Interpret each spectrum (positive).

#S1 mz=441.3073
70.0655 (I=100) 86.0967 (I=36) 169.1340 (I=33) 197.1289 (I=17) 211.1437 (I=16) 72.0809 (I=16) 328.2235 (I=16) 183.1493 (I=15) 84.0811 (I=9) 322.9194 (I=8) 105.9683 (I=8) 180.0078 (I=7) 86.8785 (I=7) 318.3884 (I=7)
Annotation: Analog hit: diprotin A | CCC(C)C(N)C(=O)N1CCCC1C(=O)NC(C(=O)O)C(C)CC | [M+H]+ | delta +99.0684 | +C5H9NO. Formula C22H40N4O5, [M+H]+. The scaffold is a hypothesis. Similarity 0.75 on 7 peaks. RT = 3.2 min.
Peak assignments: 70.0655 = C4H8N+; 72.0809 = C4H10N+; 84.0811 = C5H10N+; 86.0967 = C5H12N+; 169.1340 = C9H17N2O+; 183.1493 = C10H19N2O+; 197.1289 = C10H17N2O2+; 211.1437 = C11H19N2O2+; 328.2235 = C16H30N3O4+

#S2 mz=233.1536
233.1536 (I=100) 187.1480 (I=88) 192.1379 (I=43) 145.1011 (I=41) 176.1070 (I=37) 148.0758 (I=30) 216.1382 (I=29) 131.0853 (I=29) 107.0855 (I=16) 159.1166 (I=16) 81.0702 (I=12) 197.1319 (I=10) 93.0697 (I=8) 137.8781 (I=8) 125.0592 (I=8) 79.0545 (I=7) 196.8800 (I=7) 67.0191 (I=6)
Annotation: Ion formula C15H21O2+; adduct and structure open. Confidence 0.98. RT = 3.3 min.
Peak assignments: 79.0545 = C6H7+; 81.0702 = C6H9+; 93.0697 = C7H9+; 107.0855 = C8H11+; 125.0592 = C7H9O2+; 131.0853 = C10H11+; 145.1011 = C11H13+ (C4H8O2 lost); 159.1166 = C12H15+ (C3H6O2 lost); 187.1480 = C14H19+ (CH2O2 lost); 197.1319 = C15H17+ (2 H2O lost); 233.1536 = C15H21O2+ precursor

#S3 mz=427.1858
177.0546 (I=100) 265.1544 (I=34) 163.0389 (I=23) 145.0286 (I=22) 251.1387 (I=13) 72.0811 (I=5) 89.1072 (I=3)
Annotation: Ion C23H27N2O6+, likely [M+H]+ of C23H26N2O6; structure open. Likely class: Phenols. Confidence 1.00. RT = 3.5 min.
Chance of each structure for C23H26N2O6 [M+H]+: COc1cc(C=CC(=O)NCCCCNC(=O)C=Cc2ccc(O)c(O)c2)ccc1O (in silico): 20%; not listed: 80%
Peak assignments: 72.0811 = C4H10N+; 145.0286 = C9H5O2+; 163.0389 = C9H7O3+; 177.0546 = C10H9O3+; 251.1387 = C13H19N2O3+; 265.1544 = C14H21N2O3+

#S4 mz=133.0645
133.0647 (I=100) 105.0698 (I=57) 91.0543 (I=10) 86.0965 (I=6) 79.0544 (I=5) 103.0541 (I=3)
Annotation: [M+H]+, C9H8O, O=CC=Cc1ccccc1, cinnamaldehyde [level 2]. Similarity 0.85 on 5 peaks. RT = 3.6 min.
Peak assignments: 79.0544 = C6H7+ (C3H2O lost); 91.0543 = C7H7+ (C2H2O lost); 103.0541 = C8H7+ (CH2O lost); 105.0698 = C8H9+ (CO lost); 133.0647 = C9H9O+ precursor

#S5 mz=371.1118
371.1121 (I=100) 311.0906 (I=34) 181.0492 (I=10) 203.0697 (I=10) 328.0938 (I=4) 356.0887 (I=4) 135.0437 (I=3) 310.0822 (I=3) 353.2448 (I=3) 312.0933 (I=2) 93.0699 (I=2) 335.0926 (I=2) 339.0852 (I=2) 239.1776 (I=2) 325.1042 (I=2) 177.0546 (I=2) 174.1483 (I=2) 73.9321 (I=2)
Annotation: Ion formula C20H19O7+; adduct and structure open. Confidence 0.99. RT = 3.8 min.
Peak assignments: 93.0699 = C7H9+; 135.0437 = C8H7O2+; 177.0546 = C10H9O3+; 181.0492 = C9H9O4+; 203.0697 = C12H11O3+; 311.0906 = C18H15O5+ (C2H4O2 lost); 328.0938 = C18H16O6+•; 335.0926 = C20H15O5+ (2 H2O lost); 339.0852 = C19H15O6+ (CH4O lost); 356.0887 = C19H16O7+•; 371.1121 = C20H19O7+ precursor

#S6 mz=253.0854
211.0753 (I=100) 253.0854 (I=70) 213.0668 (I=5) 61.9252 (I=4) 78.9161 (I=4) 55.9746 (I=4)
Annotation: Ion formula C16H13O3+; adduct and structure open. Confidence 0.91. RT = 3.9 min.
Chance of each structure: (9-oxo-10H-anthracen-2-yl) acetate, CC(=O)Oc1ccc2c(c1)C(=O)c1ccccc1C2 as [M+H]+: 11%; (4-acetyloxy-3-phenylphenyl) acetate, CC(=O)Oc1ccc(OC(C)=O)c(-c2ccccc2)c1 as [M+H-H2O]+: 4%; 1-(7-acetyldibenzofuran-3-yl)ethanone, CC(=O)c1ccc2c(c1)oc1cc(C(C)=O)ccc12 as [M+H]+: 4%; not listed: 81%
Peak assignments: 211.0753 = C14H11O2+ (C2H2O lost); 253.0854 = C16H13O3+ precursor

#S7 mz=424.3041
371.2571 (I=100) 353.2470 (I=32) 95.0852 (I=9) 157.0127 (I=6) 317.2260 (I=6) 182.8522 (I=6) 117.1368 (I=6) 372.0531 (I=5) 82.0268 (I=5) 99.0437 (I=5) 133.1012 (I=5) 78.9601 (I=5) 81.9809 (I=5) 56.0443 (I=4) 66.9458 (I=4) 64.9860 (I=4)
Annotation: Ion formula C24H42NO5+; adduct and structure open. Confidence 0.99. RT = 4.2 min.
Chance of each structure for C24H38O5 [M+NH4]+: 3-alpha-7-beta-12-keto, CC(CCC(=O)O)C1CCC2C3C(O)CC4CC(O)CCC4(C)C3CC(=O)C12C: 30%; 7-Ketodeoxycholic acid, CC(CCC(=O)O)C1CCC2C3C(=O)CC4CC(O)CCC4(C)C3CC(O)C12C: 18%; 3-Dehydrocholic acid, CC(CCC(=O)O)C1CCC2C3C(O)CC4CC(=O)CCC4(C)C3CC(O)C12C: 16%; not listed: 36%
Peak assignments: 64.9860 = HO4+; 95.0852 = C7H11+; 99.0437 = C5H7O2+; 133.1012 = C10H13+; 157.0127 = C6H5O5+; 353.2470 = C24H33O2+ (H9NO3 lost); 371.2571 = C24H35O3+ (2 H2O + NH3 lost)

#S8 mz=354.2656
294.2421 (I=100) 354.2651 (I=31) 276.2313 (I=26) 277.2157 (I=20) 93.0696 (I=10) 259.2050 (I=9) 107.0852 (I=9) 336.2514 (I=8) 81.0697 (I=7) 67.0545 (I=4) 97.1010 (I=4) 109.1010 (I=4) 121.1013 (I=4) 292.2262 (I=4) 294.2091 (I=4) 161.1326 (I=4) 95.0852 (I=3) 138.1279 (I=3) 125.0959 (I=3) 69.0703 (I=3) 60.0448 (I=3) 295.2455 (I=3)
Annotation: Ion formula C20H36NO4+; adduct and structure open. Confidence 1.00. RT = 4.2 min.
Peak assignments: 67.0545 = C5H7+; 81.0697 = C6H9+; 93.0696 = C7H9+; 97.1010 = C7H13+; 107.0852 = C8H11+; 109.1010 = C8H13+; 121.1013 = C9H13+; 259.2050 = C18H27O+ (C2H9NO3 lost); 276.2313 = C18H30NO+ (C2H6O3 lost); 277.2157 = C18H29O2+ (C2H7NO2 lost); 292.2262 = C18H30NO2+ (C2H6O2 lost); 294.2421 = C18H32NO2+ (C2H4O2 lost); 354.2651 = C20H36NO4+ precursor

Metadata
Organism: Mus musculus
Acquired on: Q Exactive
Preparation in this study: Fecal pellets extracted in 50% methanol with bead homogenization, dried and resuspended in 50% methanol with sulfadimethoxine. Injected 5 uL on a C18 Kinetex column, water/acetonitrile with formic acid, Q Exactive positive mode DDA.
Time: day 48
Setting: chronic disruption of rhythms
Treatment: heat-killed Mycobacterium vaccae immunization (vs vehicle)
Material: feces
Strain: C57BL/6N
Method: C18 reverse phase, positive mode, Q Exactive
Social defeat: SHC
Latitude and longitude as deposited: 40.10 N, 107.25 W
Data set: ONR Primary - Stool
Accession: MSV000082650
